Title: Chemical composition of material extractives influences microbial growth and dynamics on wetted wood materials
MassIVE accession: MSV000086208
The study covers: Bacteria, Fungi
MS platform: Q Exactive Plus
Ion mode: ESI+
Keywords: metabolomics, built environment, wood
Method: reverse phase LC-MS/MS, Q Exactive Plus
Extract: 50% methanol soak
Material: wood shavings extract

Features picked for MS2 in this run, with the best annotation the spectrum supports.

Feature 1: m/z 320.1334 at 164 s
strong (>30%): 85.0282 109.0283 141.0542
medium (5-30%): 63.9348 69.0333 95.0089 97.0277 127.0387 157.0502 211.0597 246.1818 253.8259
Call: Ion C13H22NO8+, likely [M+NH4]+ of C13H18O8; structure open.
Peak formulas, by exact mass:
m/z 69.0333 C4H5O+
m/z 85.0282 C4H5O2+
m/z 97.0277 C5H5O2+
m/z 109.0283 C6H5O2+
m/z 127.0387 C6H7O3+
m/z 141.0542 C7H9O3+
m/z 157.0502 C7H9O4+
m/z 211.0597 C10H11O5+
Ranked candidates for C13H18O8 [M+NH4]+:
0.26 Methoxybenzenediol + O-Hex, COc1cc(O)ccc1OC1OC(CO)C(O)C(O)C1O
0.13 COc1cc(O)cc(OC2OC(CO)C(O)C(O)C2O)c1
0.12 Tachioside, COc1cc(OC2OC(CO)C(O)C(O)C2O)ccc1O
0.07 COc1ccc(O)c(OC2OC(CO)C(O)C(O)C2O)c1
0.06 COc1c(O)cccc1OC1OC(CO)C(O)C(O)C1O
0.36 something else

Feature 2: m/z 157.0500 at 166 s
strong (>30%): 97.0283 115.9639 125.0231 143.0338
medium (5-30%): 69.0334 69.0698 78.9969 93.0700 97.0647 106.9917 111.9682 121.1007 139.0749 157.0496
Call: Ion C7H9O4+, likely [M+H]+ of C7H8O4; structure open.
Peak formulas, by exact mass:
m/z 69.0334 C4H5O+ (loss of C3H4O3)
m/z 69.0698 C5H9+ (loss of C2O4)
m/z 97.0283 C5H5O2+ (loss of C2H4O2)
m/z 125.0231 C6H5O3+ (loss of CH4O)
m/z 143.0338 C6H7O4+ (loss of CH2)
m/z 157.0496 C7H9O4+ (precursor)

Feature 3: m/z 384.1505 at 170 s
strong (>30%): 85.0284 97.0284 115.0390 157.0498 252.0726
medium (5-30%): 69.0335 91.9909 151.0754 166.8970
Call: The ion is C14H26NO11+.
Peak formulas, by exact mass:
m/z 69.0335 C4H5O+
m/z 85.0284 C4H5O2+
m/z 97.0284 C5H5O2+
m/z 115.0390 C5H7O3+
m/z 151.0754 C9H11O2+
m/z 157.0498 C7H9O4+
m/z 252.0726 C8H14NO8+

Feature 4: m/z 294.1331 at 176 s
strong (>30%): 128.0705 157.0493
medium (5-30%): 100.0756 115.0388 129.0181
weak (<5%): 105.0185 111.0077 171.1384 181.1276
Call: The ion is C15H20NO5+.
Peak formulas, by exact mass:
m/z 100.0756 C5H10NO+
m/z 111.0077 C5H3O3+
m/z 115.0388 C5H7O3+
m/z 128.0705 C6H10NO2+
m/z 129.0181 C5H5O4+
m/z 157.0493 C7H9O4+

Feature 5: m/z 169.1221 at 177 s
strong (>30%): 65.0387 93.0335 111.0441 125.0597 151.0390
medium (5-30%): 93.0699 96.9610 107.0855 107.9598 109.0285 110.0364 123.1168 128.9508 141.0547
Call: Ion C10H17O2+, likely [M+H]+ of C10H16O2; structure open.
Peak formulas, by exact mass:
m/z 65.0387 C5H5+
m/z 93.0699 C7H9+ (loss of C3H8O2)
m/z 107.0855 C8H11+ (loss of C2H6O2)
m/z 111.0441 C6H7O2+ (loss of C4H10)
m/z 123.1168 C9H15+ (loss of CH2O2)
m/z 125.0597 C7H9O2+ (loss of C3H8)

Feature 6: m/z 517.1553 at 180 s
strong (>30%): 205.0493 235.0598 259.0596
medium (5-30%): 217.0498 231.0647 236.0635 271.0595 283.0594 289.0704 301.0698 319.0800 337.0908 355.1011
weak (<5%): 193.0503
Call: Ion C22H29O14+, likely [M+H]+ of C22H28O14; structure open.
Peak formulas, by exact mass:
m/z 205.0493 C11H9O4+
m/z 217.0498 C12H9O4+
m/z 231.0647 C13H11O4+
m/z 235.0598 C12H11O5+
m/z 259.0596 C14H11O5+
m/z 271.0595 C15H11O5+
m/z 283.0594 C16H11O5+
m/z 289.0704 C15H13O6+
m/z 319.0800 C16H15O7+
m/z 337.0908 C16H17O8+
m/z 355.1011 C16H19O9+

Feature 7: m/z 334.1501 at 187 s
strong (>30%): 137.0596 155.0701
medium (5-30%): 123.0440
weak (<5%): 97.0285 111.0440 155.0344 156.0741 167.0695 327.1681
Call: Ion C14H24NO8+, likely [M+NH4]+ of C14H20O8; structure open. Class: Organooxygen compounds.
Peak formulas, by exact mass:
m/z 123.0440 C7H7O2+
m/z 137.0596 C8H9O2+
m/z 155.0701 C8H11O3+

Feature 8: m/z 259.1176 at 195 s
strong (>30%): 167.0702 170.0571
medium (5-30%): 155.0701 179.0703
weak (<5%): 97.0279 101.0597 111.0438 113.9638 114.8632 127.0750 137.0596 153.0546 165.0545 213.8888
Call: Ion C12H19O6+, likely [M+H]+ of C12H18O6; structure open.
Peak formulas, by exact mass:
m/z 97.0279 C5H5O2+
m/z 111.0438 C6H7O2+
m/z 155.0701 C8H11O3+
m/z 165.0545 C9H9O3+ (loss of C3H10O3)
m/z 167.0702 C9H11O3+ (loss of C3H8O3)
m/z 170.0571 C8H10O4+•
m/z 179.0703 C10H11O3+ (loss of C2H8O3)
Ranked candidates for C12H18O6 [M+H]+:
0.30 3-[4-(hydroxymethyl)-2,6-dimethoxyphenoxy]propane-1,2-diol, COc1cc(CO)cc(OC)c1OCC(O)CO
0.06 COc1cc(CO)cc(OC)c1OC(CO)CO (in silico)
0.64 something else

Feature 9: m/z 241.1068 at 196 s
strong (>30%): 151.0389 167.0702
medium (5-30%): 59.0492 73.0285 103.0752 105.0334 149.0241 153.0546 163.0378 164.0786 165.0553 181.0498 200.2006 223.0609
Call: Ion C12H17O5+, likely [M+H]+ of C12H16O5; structure open.
Peak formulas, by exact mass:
m/z 59.0492 C3H7O+
m/z 73.0285 C3H5O2+
m/z 103.0752 C5H11O2+
m/z 105.0334 C7H5O+
m/z 151.0389 C8H7O3+ (loss of C4H10O2)
m/z 153.0546 C8H9O3+ (loss of C4H8O2)
m/z 165.0553 C9H9O3+ (loss of C3H8O2)
m/z 167.0702 C9H11O3+ (loss of C3H6O2)
m/z 181.0498 C9H9O4+ (loss of C3H8O)

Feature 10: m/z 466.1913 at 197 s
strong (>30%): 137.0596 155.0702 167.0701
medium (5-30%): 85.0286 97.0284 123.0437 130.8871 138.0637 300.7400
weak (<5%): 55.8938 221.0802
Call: Ion formula probably C19H32NO12+.
Peak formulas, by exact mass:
m/z 85.0286 C4H5O2+
m/z 97.0284 C5H5O2+
m/z 123.0437 C7H7O2+
m/z 137.0596 C8H9O2+
m/z 155.0702 C8H11O3+
m/z 167.0701 C9H11O3+
m/z 221.0802 C12H13O4+

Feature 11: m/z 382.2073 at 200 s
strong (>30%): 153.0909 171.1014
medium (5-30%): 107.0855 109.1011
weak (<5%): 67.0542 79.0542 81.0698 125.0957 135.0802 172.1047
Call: Ion C16H32NO9+, likely [M+NH4]+ of C16H28O9; structure open.
Peak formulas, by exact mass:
m/z 107.0855 C8H11+
m/z 109.1011 C8H13+
m/z 153.0909 C9H13O2+
m/z 171.1014 C9H15O3+

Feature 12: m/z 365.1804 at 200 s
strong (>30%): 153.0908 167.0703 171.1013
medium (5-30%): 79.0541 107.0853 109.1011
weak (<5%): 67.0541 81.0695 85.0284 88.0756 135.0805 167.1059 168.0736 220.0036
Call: The ion is C16H29O9+. Another ion of the same compound would help confirm this.
Peak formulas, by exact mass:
m/z 67.0541 C5H7+
m/z 79.0541 C6H7+
m/z 81.0695 C6H9+
m/z 107.0853 C8H11+
m/z 109.1011 C8H13+
m/z 135.0805 C9H11O+
m/z 153.0908 C9H13O2+
m/z 167.0703 C9H11O3+
m/z 171.1013 C9H15O3+

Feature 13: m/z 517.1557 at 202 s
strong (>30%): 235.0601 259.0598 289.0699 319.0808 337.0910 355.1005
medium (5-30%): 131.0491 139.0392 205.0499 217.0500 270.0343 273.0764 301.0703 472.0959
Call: Ion C22H29O14+, likely [M+H]+ of C22H28O14; structure open.
Peak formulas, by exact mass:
m/z 131.0491 C9H7O+
m/z 139.0392 C7H7O3+
m/z 205.0499 C11H9O4+
m/z 217.0500 C12H9O4+
m/z 235.0601 C12H11O5+
m/z 259.0598 C14H11O5+
m/z 273.0764 C15H13O5+
m/z 289.0699 C15H13O6+
m/z 319.0808 C16H15O7+
m/z 337.0910 C16H17O8+
m/z 355.1005 C16H19O9+

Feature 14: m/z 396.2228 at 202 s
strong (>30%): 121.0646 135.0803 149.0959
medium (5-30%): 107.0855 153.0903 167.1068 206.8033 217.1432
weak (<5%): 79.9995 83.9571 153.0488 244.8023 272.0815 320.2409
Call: Ion C17H34NO9+, likely [M+NH4]+ of C17H30O9; structure open.
Peak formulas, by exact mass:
m/z 107.0855 C8H11+
m/z 121.0646 C8H9O+
m/z 135.0803 C9H11O+
m/z 149.0959 C10H13O+
m/z 153.0903 C9H13O2+
m/z 167.1068 C10H15O2+
m/z 217.1432 C11H21O4+

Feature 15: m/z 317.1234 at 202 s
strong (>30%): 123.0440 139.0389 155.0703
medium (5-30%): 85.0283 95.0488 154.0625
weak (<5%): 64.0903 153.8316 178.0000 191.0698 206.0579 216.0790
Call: Ion C14H21O8+, likely [M+H]+ of C14H20O8; structure open.
Peak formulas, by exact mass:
m/z 85.0283 C4H5O2+
m/z 95.0488 C6H7O+
m/z 123.0440 C7H7O2+
m/z 139.0389 C7H7O3+
m/z 154.0625 C8H10O3+•
m/z 155.0703 C8H11O3+
Ranked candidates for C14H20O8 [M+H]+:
0.16 3,4-Dimethoxyphenyl beta-D-glucoside, COc1ccc(OC2OC(CO)C(O)C(O)C2O)cc1OC
0.84 something else

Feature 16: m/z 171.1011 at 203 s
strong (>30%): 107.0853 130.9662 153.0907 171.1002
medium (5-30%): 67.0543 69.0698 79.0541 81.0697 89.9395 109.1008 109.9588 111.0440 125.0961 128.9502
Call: Ion C9H15O3+, likely [M+H]+ of C9H14O3; structure open.
Peak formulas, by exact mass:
m/z 67.0543 C5H7+
m/z 69.0698 C5H9+
m/z 79.0541 C6H7+ (loss of C3H8O3)
m/z 81.0697 C6H9+ (loss of C3H6O3)
m/z 107.0853 C8H11+ (loss of CH2O2 + H2O)
m/z 109.1008 C8H13+ (loss of CH2O3)
m/z 111.0440 C6H7O2+ (loss of C3H8O)
m/z 125.0961 C8H13O+ (loss of CH2O2)
m/z 153.0907 C9H13O2+ (loss of H2O)
m/z 171.1002 C9H15O3+ (precursor)

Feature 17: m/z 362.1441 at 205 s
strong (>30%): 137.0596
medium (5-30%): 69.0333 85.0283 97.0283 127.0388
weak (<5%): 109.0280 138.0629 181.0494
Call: Ion C15H24NO9+, likely [M+NH4]+ of C15H20O9; structure open.
Peak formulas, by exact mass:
m/z 69.0333 C4H5O+
m/z 85.0283 C4H5O2+
m/z 97.0283 C5H5O2+
m/z 127.0388 C6H7O3+
m/z 137.0596 C8H9O2+

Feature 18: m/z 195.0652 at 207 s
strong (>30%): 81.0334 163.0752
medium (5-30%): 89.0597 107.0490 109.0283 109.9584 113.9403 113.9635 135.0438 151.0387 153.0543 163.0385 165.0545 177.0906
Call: The ion is C10H11O4+.
Peak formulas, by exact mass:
m/z 81.0334 C5H5O+
m/z 107.0490 C7H7O+ (loss of C3H4O3)
m/z 109.0283 C6H5O2+ (loss of C4H6O2)
m/z 135.0438 C8H7O2+ (loss of C2H4O2)
m/z 151.0387 C8H7O3+ (loss of C2H4O)
m/z 153.0543 C8H9O3+ (loss of C2H2O)
m/z 163.0385 C9H7O3+ (loss of CH4O)
m/z 165.0545 C9H9O3+ (loss of CH2O)

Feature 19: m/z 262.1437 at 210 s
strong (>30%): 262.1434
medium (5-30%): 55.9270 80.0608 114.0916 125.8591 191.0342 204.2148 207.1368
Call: No annotation.

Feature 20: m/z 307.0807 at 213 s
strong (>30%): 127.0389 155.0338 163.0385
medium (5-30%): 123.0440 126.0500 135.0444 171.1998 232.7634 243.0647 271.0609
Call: The ion is C15H15O7+.
Peak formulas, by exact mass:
m/z 123.0440 C7H7O2+
m/z 127.0389 C6H7O3+
m/z 135.0444 C8H7O2+
m/z 155.0338 C7H7O4+
m/z 163.0385 C9H7O3+
m/z 243.0647 C14H11O4+ (loss of CH2O2 + H2O)
m/z 271.0609 C15H11O5+ (loss of 2 H2O)

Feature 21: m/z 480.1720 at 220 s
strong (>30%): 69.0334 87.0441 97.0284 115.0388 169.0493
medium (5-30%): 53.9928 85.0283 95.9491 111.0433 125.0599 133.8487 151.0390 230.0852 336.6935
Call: Ion C19H30NO13+, likely [M+NH4]+ of C19H26O13; structure open.
Peak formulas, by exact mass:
m/z 69.0334 C4H5O+
m/z 85.0283 C4H5O2+
m/z 87.0441 C4H7O2+
m/z 97.0284 C5H5O2+
m/z 111.0433 C6H7O2+
m/z 115.0388 C5H7O3+
m/z 125.0599 C7H9O2+
m/z 151.0390 C8H7O3+
m/z 169.0493 C8H9O4+
Ranked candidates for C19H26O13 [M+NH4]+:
0.05 COc1cc(C(=O)OC2OC(CO)C(O)C(O)C2OC2OCC(O)(CO)C2O)ccc1O
0.04 COc1cc(C(=O)O)ccc1OC1OC(COC2OCC(O)(CO)C2O)C(O)C(O)C1O (in silico)
0.03 COc1cc(C(=O)O)ccc1OC1OC(CO)C(O)C(O)C1OC1OCC(O)(CO)C1O (in silico)
0.88 something else

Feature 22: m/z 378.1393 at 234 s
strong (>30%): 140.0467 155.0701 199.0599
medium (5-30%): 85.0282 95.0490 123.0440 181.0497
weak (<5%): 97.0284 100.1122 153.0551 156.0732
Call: [M+NH4]+ of C15H20O10: Glucosyringic acid, COc1cc(C(=O)O)cc(OC)c1OC1OC(CO)C(O)C(O)C1O, or an isomer much like it.
Peak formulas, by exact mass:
m/z 85.0282 C4H5O2+
m/z 95.0490 C6H7O+
m/z 123.0440 C7H7O2+
m/z 140.0467 C7H8O3+•
m/z 155.0701 C8H11O3+
m/z 181.0497 C9H9O4+
m/z 199.0599 C9H11O5+
Ranked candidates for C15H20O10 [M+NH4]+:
0.40 Glucosyringic acid, COc1cc(C(=O)O)cc(OC)c1OC1OC(CO)C(O)C(O)C1O
0.12 Benzoic acid + 1O, 2MeO, O-Hex, COc1cc(C(=O)OC2OC(CO)C(O)C(O)C2O)cc(OC)c1O
0.48 something else

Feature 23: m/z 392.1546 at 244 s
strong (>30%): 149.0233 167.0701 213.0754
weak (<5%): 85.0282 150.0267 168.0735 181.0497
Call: Ion C16H26NO10+, likely [M+NH4]+ of C16H22O10; structure open.
Peak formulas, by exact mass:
m/z 149.0233 C8H5O3+
m/z 167.0701 C9H11O3+
m/z 213.0754 C10H13O5+

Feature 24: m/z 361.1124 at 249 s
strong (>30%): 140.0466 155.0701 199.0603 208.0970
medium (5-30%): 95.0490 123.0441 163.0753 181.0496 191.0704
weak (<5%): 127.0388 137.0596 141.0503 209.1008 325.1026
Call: Ion C15H21O10+, likely [M+H]+ of C15H20O10; structure open.
Peak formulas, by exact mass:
m/z 95.0490 C6H7O+
m/z 123.0441 C7H7O2+
m/z 140.0466 C7H8O3+•
m/z 155.0701 C8H11O3+
m/z 163.0753 C10H11O2+
m/z 181.0496 C9H9O4+
m/z 191.0704 C11H11O3+
m/z 199.0603 C9H11O5+
Ranked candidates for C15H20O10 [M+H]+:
0.29 Benzoic acid + 1O, 2MeO, O-Hex, COc1cc(C(=O)OC2OC(CO)C(O)C(O)C2O)cc(OC)c1O
0.13 Glucosyringic acid, COc1cc(C(=O)O)cc(OC)c1OC1OC(CO)C(O)C(O)C1O
0.58 something else

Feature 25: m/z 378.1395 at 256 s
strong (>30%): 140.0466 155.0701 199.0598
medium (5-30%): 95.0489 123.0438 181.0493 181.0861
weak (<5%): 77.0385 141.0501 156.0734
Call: [M+NH4]+ of C15H20O10: Glucosyringic acid, COc1cc(C(=O)O)cc(OC)c1OC1OC(CO)C(O)C(O)C1O, or an isomer much like it. Class: Tannins.
Peak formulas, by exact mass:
m/z 95.0489 C6H7O+
m/z 123.0438 C7H7O2+
m/z 140.0466 C7H8O3+•
m/z 155.0701 C8H11O3+
m/z 181.0493 C9H9O4+
m/z 181.0861 C10H13O3+
m/z 199.0598 C9H11O5+
Ranked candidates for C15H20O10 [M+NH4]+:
0.40 Glucosyringic acid, COc1cc(C(=O)O)cc(OC)c1OC1OC(CO)C(O)C(O)C1O
0.12 Benzoic acid + 1O, 2MeO, O-Hex, COc1cc(C(=O)OC2OC(CO)C(O)C(O)C2O)cc(OC)c1O
0.48 something else

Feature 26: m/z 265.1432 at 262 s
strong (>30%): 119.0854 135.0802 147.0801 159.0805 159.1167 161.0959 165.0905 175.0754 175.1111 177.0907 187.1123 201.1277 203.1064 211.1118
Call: The ion is C15H21O4+.
Peak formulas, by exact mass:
m/z 119.0854 C9H11+
m/z 135.0802 C9H11O+
m/z 147.0801 C10H11O+
m/z 159.0805 C11H11O+
m/z 159.1167 C12H15+
m/z 161.0959 C11H13O+
m/z 165.0905 C10H13O2+
m/z 175.0754 C11H11O2+ (loss of C4H10O2)
m/z 175.1111 C12H15O+ (loss of C3H6O3)
m/z 177.0907 C11H13O2+ (loss of C4H8O2)
m/z 187.1123 C13H15O+ (loss of C2H6O3)
m/z 201.1277 C14H17O+ (loss of CH2O2 + H2O)
m/z 203.1064 C13H15O2+ (loss of C2H6O2)
m/z 211.1118 C15H15O+ (loss of 3 H2O)

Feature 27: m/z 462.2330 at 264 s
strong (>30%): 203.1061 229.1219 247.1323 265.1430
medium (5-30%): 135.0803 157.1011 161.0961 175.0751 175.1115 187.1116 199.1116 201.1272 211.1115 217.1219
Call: Ion C21H36NO10+, likely [M+NH4]+ of C21H32O10; structure open.
Peak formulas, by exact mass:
m/z 135.0803 C9H11O+
m/z 157.1011 C12H13+
m/z 161.0961 C11H13O+
m/z 175.0751 C11H11O2+
m/z 175.1115 C12H15O+
m/z 187.1116 C13H15O+
m/z 199.1116 C14H15O+
m/z 201.1272 C14H17O+
m/z 203.1061 C13H15O2+
m/z 211.1115 C15H15O+
m/z 217.1219 C14H17O2+
m/z 229.1219 C15H17O2+
m/z 247.1323 C15H19O3+
m/z 265.1430 C15H21O4+
Ranked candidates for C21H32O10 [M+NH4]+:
0.27 dihydrophaseic acid 4-O-glucoside, CC(C=CC1(O)C2(C)COC1(C)CC(OC1OC(CO)C(O)C(O)C1O)C2)=CC(=O)O
0.05 CC1C2(OC3OC(CO)C(O)C(O)C3O)CC34CC(=O)OC3(CC(O)C4C)C1(C)CO2
0.68 something else

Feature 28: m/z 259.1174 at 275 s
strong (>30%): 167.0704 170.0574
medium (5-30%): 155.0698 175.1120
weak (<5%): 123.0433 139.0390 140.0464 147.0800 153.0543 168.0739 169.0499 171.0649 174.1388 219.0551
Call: Ion C12H19O6+, likely [M+H]+ of C12H18O6; structure open. Class: Benzene and substituted derivatives.
Peak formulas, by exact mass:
m/z 147.0800 C10H11O+
m/z 155.0698 C8H11O3+
m/z 167.0704 C9H11O3+ (loss of C3H8O3)
m/z 169.0499 C8H9O4+ (loss of C4H10O2)
m/z 170.0574 C8H10O4+•
Ranked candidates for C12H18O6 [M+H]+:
0.30 3-[4-(hydroxymethyl)-2,6-dimethoxyphenoxy]propane-1,2-diol, COc1cc(CO)cc(OC)c1OCC(O)CO
0.06 COc1cc(CO)cc(OC)c1OC(CO)CO (in silico)
0.64 something else

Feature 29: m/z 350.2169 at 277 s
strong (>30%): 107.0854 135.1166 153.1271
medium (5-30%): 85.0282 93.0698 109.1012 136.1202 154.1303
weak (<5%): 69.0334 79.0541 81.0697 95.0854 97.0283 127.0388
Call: Ion C16H32NO7+, likely [M+NH4]+ of C16H28O7; structure open.
Peak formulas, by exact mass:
m/z 81.0697 C6H9+
m/z 85.0282 C4H5O2+
m/z 93.0698 C7H9+
m/z 95.0854 C7H11+
m/z 107.0854 C8H11+
m/z 109.1012 C8H13+
m/z 135.1166 C10H15+
m/z 153.1271 C10H17O+

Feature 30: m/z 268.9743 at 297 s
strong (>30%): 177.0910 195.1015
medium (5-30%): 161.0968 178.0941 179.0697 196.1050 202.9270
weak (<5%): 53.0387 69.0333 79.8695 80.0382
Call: Unassigned.
